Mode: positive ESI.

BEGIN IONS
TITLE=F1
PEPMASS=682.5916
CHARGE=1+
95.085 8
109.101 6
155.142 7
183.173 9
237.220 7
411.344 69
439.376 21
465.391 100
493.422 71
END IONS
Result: [M+NH4]+ of TG 38:1, C41H76O6 (rule-based lipid annotation). Retention time: 63.8 min.
Peak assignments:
  493.422 C31H57O4+
  465.391 C29H53O4+
  439.376 C27H51O4+
  411.344 C25H47O4+
  237.220 C16H29O+
  183.173 C12H23O+
  155.142 C10H19O+
  109.101 C8H13+
  95.085 C7H11+

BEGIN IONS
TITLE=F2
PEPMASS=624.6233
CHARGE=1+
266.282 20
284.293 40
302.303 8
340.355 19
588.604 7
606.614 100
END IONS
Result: C40H81NO3, seen as [M+H]+: Cer 40:0;O2. Retention time: 63.9 min.
Peak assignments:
  606.614 C40H80NO2+ (H2O lost)
  588.604 C40H78NO+ (2 H2O lost)
  340.355 C22H46NO+
  302.303 C18H40NO2+
  284.293 C18H38NO+
  266.282 C18H36N+

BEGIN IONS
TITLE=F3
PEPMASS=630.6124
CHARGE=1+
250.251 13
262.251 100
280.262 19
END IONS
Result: The ion is C42H80NO2+. Class: Fatty Acyls. Retention time: 64.0 min.
Peak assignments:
  280.262 C18H34NO+
  262.251 C18H32N+
  250.251 C17H32N+

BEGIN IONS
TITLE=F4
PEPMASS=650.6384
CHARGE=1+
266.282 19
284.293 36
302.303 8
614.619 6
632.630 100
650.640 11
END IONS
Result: The ion is C42H84NO3+. Retention time: 64.1 min.
Peak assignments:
  650.640 precursor
  632.630 C42H82NO2+ (H2O lost)
  614.619 C42H80NO+ (2 H2O lost)
  302.303 C18H40NO2+
  284.293 C18H38NO+
  266.282 C18H36N+

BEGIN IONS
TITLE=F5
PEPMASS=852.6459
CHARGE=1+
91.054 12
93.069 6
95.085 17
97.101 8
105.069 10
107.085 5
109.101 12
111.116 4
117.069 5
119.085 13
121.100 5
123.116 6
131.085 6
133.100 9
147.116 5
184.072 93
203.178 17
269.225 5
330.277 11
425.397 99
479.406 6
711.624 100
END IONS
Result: The ion is C49H91NO8P+. Class: Glycerophospholipids. Retention time: 64.1 min.
Peak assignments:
  711.624 C47H83O4+
  479.406 C30H55O4+
  425.397 C27H53O3+
  330.277 C22H36NO+
  269.225 C20H29+
  203.178 C15H23+
  184.072 C5H15NO4P+
  147.116 C11H15+
  133.100 C10H13+
  131.085 C10H11+
  123.116 C9H15+
  121.100 C9H13+
  119.085 C9H11+
  117.069 C9H9+
  111.116 C8H15+
  109.101 C8H13+
  107.085 C8H11+
  105.069 C8H9+
  97.101 C7H13+
  95.085 C7H11+
  93.069 C7H9+
  91.054 C7H7+

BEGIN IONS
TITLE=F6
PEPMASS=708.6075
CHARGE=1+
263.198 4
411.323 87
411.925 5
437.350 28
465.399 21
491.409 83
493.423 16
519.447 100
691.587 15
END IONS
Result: The ion is C43H82NO6+. Retention time: 64.2 min.
Peak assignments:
  493.423 C31H57O4+
  491.409 C31H55O4+

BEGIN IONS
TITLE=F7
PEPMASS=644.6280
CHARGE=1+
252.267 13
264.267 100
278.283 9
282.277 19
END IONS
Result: Level 3: Cer 18:1;O2/25:1 | C43H83NO3 | [M+H-H2O]+. Retention time: 64.2 min.
Peak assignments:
  282.277 C18H36NO+
  278.283 C19H36N+
  264.267 C18H34N+
  252.267 C17H34N+

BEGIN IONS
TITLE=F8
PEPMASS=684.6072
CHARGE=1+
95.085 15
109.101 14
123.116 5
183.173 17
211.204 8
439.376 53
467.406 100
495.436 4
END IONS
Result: Level 3: TG 38:0 | C41H78O6 | [M+NH4]+. Retention time: 65.3 min.
Peak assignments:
  495.436 C31H59O4+
  467.406 C29H55O4+
  439.376 C27H51O4+
  211.204 C14H27O+
  183.173 C12H23O+
  123.116 C9H15+
  109.101 C8H13+
  95.085 C7H11+

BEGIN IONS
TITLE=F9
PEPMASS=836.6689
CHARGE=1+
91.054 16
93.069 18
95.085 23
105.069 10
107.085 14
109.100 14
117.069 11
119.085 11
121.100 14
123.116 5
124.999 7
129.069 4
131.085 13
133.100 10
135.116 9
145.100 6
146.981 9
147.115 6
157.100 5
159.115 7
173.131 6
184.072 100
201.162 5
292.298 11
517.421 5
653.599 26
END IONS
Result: Formula C53H86O6 ([M+NH4]+), rings plus double bonds: 11. No structure assigned. Retention time: 65.5 min.
Peak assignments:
  653.599 C48H77+
  517.421 C33H57O4+
  292.298 C20H38N+
  201.162 C15H21+
  184.072 C9H12O4+•
  173.131 C13H17+
  159.115 C12H15+
  157.100 C12H13+
  147.115 C11H15+
  145.100 C11H13+
  135.116 C10H15+
  133.100 C10H13+
  131.085 C10H11+
  129.069 C10H9+
  123.116 C9H15+
  121.100 C9H13+
  119.085 C9H11+
  117.069 C9H9+
  109.100 C8H13+
  107.085 C8H11+
  105.069 C8H9+
  95.085 C7H11+
  93.069 C7H9+
  91.054 C7H7+

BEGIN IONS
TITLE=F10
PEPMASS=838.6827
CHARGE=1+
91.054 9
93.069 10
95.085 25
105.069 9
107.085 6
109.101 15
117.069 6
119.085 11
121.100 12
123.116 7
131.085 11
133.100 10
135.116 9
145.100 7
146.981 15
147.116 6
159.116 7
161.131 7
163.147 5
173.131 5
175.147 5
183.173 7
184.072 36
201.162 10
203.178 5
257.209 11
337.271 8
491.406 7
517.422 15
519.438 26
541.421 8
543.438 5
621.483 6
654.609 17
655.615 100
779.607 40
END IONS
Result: Level 3: TG 50:7 | C53H88O6 | [M+NH4]+. Only the total of carbons and double bonds is known. Retention time: 66.3 min.
Peak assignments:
  655.615 C48H79+
  621.483 C41H65O4+
  543.438 C35H59O4+
  541.421 C35H57O4+
  519.438 C33H59O4+
  517.422 C33H57O4+
  491.406 C31H55O4+
  337.271 C21H37O3+
  257.209 C15H29O3+
  203.178 C15H23+
  201.162 C15H21+
  183.173 C12H23O+
  175.147 C13H19+
  173.131 C13H17+
  163.147 C12H19+
  161.131 C12H17+
  159.116 C12H15+
  147.116 C11H15+
  145.100 C11H13+
  135.116 C10H15+
  133.100 C10H13+
  131.085 C10H11+
  123.116 C9H15+
  121.100 C9H13+
  119.085 C9H11+
  117.069 C9H9+
  109.101 C8H13+
  107.085 C8H11+
  105.069 C8H9+
  95.085 C7H11+
  93.069 C7H9+
  91.054 C7H7+

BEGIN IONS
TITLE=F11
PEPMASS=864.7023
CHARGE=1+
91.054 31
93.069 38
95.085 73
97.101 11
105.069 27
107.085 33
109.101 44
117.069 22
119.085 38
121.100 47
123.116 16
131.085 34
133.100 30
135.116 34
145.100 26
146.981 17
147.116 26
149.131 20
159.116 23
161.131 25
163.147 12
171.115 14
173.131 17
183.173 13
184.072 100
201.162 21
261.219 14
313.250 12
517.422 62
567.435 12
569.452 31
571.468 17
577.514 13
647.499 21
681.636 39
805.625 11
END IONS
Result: Lipid: TG 52:8 (C55H90O6, [M+NH4]+). Only the total of carbons and double bonds is known. Retention time: 66.4 min.
Peak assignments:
  681.636 C43H85O5+
  647.499 C43H67O4+
  577.514 C37H69O4+
  571.468 C37H63O4+
  569.452 C37H61O4+
  567.435 C37H59O4+
  517.422 C33H57O4+
  313.250 C22H33O+
  261.219 C18H29O+
  201.162 C15H21+
  183.173 C12H23O+
  173.131 C13H17+
  171.115 C13H15+
  163.147 C12H19+
  161.131 C12H17+
  159.116 C12H15+
  149.131 C11H17+
  147.116 C11H15+
  145.100 C11H13+
  135.116 C10H15+
  133.100 C10H13+
  131.085 C10H11+
  123.116 C9H15+
  121.100 C9H13+
  119.085 C9H11+
  117.069 C9H9+
  109.101 C8H13+
  107.085 C8H11+
  105.069 C8H9+
  97.101 C7H13+
  95.085 C7H11+
  93.069 C7H9+
  91.054 C7H7+

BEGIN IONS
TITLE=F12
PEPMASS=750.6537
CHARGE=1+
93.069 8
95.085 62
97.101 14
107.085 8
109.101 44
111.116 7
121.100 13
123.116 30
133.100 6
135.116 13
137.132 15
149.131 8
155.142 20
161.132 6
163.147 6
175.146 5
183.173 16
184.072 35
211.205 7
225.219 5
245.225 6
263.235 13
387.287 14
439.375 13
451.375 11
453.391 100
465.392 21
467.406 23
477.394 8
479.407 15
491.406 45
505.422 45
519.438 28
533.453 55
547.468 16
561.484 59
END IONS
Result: triacylglycerol; TG 43:2; C46H84O6; [M+NH4]+. Only the total of carbons and double bonds is known. Retention time: 66.5 min.
Peak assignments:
  561.484 C36H65O4+
  547.468 C35H63O4+
  533.453 C34H61O4+
  519.438 C33H59O4+
  505.422 C32H57O4+
  491.406 C31H55O4+
  479.407 C30H55O4+
  467.406 C29H55O4+
  465.392 C29H53O4+
  453.391 C28H53O4+
  451.375 C28H51O4+
  439.375 C27H51O4+
  387.287 C25H39O3+
  263.235 C18H31O+
  245.225 C18H29+
  225.219 C15H29O+
  211.205 C14H27O+
  183.173 C12H23O+
  175.146 C13H19+
  163.147 C12H19+
  161.132 C12H17+
  155.142 C10H19O+
  149.131 C11H17+
  137.132 C10H17+
  135.116 C10H15+
  133.100 C10H13+
  123.116 C9H15+
  121.100 C9H13+
  111.116 C8H15+
  109.101 C8H13+
  107.085 C8H11+
  97.101 C7H13+
  95.085 C7H11+
  93.069 C7H9+

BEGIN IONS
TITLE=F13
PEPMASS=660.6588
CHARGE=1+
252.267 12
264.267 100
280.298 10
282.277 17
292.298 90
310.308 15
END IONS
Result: Cer 44:1;O2, C44H87NO3, [M+H-H2O]+; ceramide by its class-specific fragments. Retention time: 66.5 min.
Peak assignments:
  310.308 C20H40NO+
  292.298 C20H38N+
  282.277 C18H36NO+
  280.298 C19H38N+
  264.267 C18H34N+
  252.267 C17H34N+

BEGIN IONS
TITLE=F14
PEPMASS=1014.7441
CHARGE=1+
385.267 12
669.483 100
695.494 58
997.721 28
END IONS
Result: Best ion formula, uncertain: C67H100NO6+. Retention time: 66.7 min.
Peak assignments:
  997.721 C67H97O6+ (NH3 lost)
  669.483 C45H65O4+

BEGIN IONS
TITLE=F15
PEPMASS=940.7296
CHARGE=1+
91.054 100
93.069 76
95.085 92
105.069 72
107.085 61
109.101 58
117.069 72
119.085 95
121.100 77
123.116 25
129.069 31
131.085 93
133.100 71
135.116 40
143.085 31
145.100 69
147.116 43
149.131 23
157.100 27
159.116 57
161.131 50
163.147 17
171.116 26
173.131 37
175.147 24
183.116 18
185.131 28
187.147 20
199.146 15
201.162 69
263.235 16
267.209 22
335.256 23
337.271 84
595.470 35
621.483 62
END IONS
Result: [M+NH4]+ of TG 58:12, C61H94O6; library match, given at the level the spectrum supports. (triacylglycerol). Retention time: 66.8 min.
Peak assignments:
  621.483 C41H65O4+
  595.470 C39H63O4+
  337.271 C21H37O3+
  335.256 C21H35O3+
  267.209 C20H27+
  263.235 C18H31O+
  201.162 C15H21+
  199.146 C15H19+
  187.147 C14H19+
  185.131 C14H17+
  183.116 C14H15+
  175.147 C13H19+
  173.131 C13H17+
  171.116 C13H15+
  163.147 C12H19+
  161.131 C12H17+
  159.116 C12H15+
  157.100 C12H13+
  149.131 C11H17+
  147.116 C11H15+
  145.100 C11H13+
  143.085 C11H11+
  135.116 C10H15+
  133.100 C10H13+
  131.085 C10H11+
  129.069 C10H9+
  123.116 C9H15+
  121.100 C9H13+
  119.085 C9H11+
  117.069 C9H9+
  109.101 C8H13+
  107.085 C8H11+
  105.069 C8H9+
  95.085 C7H11+
  93.069 C7H9+
  91.054 C7H7+

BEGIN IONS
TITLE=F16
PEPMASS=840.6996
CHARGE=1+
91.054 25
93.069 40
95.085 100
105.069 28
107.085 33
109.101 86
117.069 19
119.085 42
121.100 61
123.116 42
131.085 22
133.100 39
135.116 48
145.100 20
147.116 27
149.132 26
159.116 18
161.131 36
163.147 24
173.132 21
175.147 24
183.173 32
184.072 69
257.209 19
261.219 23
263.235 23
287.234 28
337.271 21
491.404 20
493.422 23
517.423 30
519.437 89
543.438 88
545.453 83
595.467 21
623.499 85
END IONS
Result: Lipid: TG 50:6 (C53H90O6, [M+NH4]+). Retention time: 67.0 min.
Peak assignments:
  623.499 C41H67O4+
  595.467 C39H63O4+
  545.453 C35H61O4+
  543.438 C35H59O4+
  519.437 C33H59O4+
  517.423 C33H57O4+
  493.422 C31H57O4+
  337.271 C21H37O3+
  287.234 C20H31O+
  263.235 C18H31O+
  261.219 C18H29O+
  257.209 C15H29O3+
  183.173 C12H23O+
  175.147 C13H19+
  173.132 C13H17+
  163.147 C12H19+
  161.131 C12H17+
  159.116 C12H15+
  149.132 C11H17+
  147.116 C11H15+
  145.100 C11H13+
  135.116 C10H15+
  133.100 C10H13+
  131.085 C10H11+
  123.116 C9H15+
  121.100 C9H13+
  119.085 C9H11+
  117.069 C9H9+
  109.101 C8H13+
  107.085 C8H11+
  105.069 C8H9+
  95.085 C7H11+
  93.069 C7H9+
  91.054 C7H7+

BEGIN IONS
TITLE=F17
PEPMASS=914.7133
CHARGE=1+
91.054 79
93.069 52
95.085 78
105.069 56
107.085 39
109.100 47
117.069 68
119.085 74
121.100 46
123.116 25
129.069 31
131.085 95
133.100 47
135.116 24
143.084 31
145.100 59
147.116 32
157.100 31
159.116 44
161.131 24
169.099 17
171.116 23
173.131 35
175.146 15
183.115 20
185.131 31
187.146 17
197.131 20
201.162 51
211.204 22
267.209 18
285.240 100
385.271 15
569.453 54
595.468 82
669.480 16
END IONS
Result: Lipid: TG 56:11 (C59H92O6, [M+NH4]+). Retention time: 67.0 min.
Peak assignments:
  595.468 C39H63O4+
  569.453 C37H61O4+
  385.271 C25H37O3+
  285.240 C17H33O3+
  267.209 C20H27+
  211.204 C14H27O+
  201.162 C15H21+
  197.131 C15H17+
  187.146 C14H19+
  185.131 C14H17+
  183.115 C14H15+
  175.146 C13H19+
  173.131 C13H17+
  171.116 C13H15+
  169.099 C13H13+
  161.131 C12H17+
  159.116 C12H15+
  157.100 C12H13+
  147.116 C11H15+
  145.100 C11H13+
  143.084 C11H11+
  135.116 C10H15+
  133.100 C10H13+
  131.085 C10H11+
  129.069 C10H9+
  123.116 C9H15+
  121.100 C9H13+
  119.085 C9H11+
  117.069 C9H9+
  109.100 C8H13+
  107.085 C8H11+
  105.069 C8H9+
  95.085 C7H11+
  93.069 C7H9+
  91.054 C7H7+

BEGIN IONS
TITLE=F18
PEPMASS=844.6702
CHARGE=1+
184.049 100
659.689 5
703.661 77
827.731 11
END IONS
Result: [M+H]+ of PE 43:1, C48H94NO8P (rule-based lipid annotation). Retention time: 67.1 min.

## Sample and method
Organism: Mus musculus
Method: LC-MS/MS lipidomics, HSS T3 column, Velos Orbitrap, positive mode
Material: lung
Strain: C57BL/6J
Study: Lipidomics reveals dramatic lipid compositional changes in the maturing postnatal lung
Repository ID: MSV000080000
